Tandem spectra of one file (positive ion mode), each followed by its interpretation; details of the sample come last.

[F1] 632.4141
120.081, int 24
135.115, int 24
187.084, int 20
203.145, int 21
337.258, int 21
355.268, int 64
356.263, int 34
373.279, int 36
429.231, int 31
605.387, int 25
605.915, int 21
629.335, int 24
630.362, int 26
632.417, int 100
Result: Unknown. Retention time: 320 s.

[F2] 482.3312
75.025, int 55 = C3H7S+
92.053, int 19 = C3H10NS+
335.193, int 19
336.191, int 14
337.254, int 21
353.203, int 17
428.298, int 16 = C27H42NOS+
434.327, int 18 = C26H44NO4+
446.312, int 70 = C27H44NO2S+
463.311, int 17
464.320, int 84 = C27H46NO3S+
465.324, int 27
480.326, int 57
482.331, int 100 = C27H48NO4S+ precursor
Result: C27H48NO4S+; most likely C27H47NO4S as [M+H]+. No structure assigned. Likely class: Steroids and steroid derivatives. Retention time: 333 s.
Candidates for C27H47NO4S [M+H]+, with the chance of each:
CSCCNC(=O)CCC(C)C1CCC2C3C(O)C(O)C4CC(O)CCC4(C)C3CCC12C 26%
CSCCNC(=O)CCC(C)C1CCC2C3C(O)CC4CC(O)CCC4(C)C3CC(O)C12C 11%
CSCCNC1CCC2(C)C(C1)CC(O)C1C2CC(O)C2(C)C(C(C)CCC(=O)O)CCC12 7%
other 56%

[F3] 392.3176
121.101, int 8 = C9H13+
195.136, int 17
201.164, int 14 = C15H21+
207.139, int 8 = C13H19O2+
275.202, int 9 = C18H27O2+
337.257, int 8
355.262, int 14
357.280, int 100 = C24H37O2+
358.289, int 18
372.261, int 10
373.282, int 11
390.275, int 15
390.307, int 10
392.316, int 13 = C24H42NO3+ precursor
Result: Ion formula C24H42NO3+; adduct and structure open. Likely class: Steroids and steroid derivatives. Retention time: 333 s.

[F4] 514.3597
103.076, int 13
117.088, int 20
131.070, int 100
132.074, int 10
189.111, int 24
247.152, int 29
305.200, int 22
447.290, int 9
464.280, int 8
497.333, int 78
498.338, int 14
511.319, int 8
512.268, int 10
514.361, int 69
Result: No confident match or formula. Retention time: 319 s.

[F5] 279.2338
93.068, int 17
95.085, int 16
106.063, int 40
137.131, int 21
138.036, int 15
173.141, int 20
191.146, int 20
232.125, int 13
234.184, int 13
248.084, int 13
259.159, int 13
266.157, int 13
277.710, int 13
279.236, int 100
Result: Unknown. Retention time: 333 s.

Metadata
Species: Mus musculus
MS platform: maXis
Preparation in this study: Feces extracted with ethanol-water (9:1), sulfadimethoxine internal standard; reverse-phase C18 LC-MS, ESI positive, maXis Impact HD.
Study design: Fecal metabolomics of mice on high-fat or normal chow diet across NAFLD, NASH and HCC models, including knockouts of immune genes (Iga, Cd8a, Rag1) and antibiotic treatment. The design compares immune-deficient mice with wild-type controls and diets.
Extract: ethanol-water (9:1)
Method: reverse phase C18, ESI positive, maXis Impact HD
Health: obese no IgA
Material: feces
Antibiotics: none
Genotype: Iga knockout
Treatment: high-fat diet
Time: 11 months
Strain: C57Bl/6
Study: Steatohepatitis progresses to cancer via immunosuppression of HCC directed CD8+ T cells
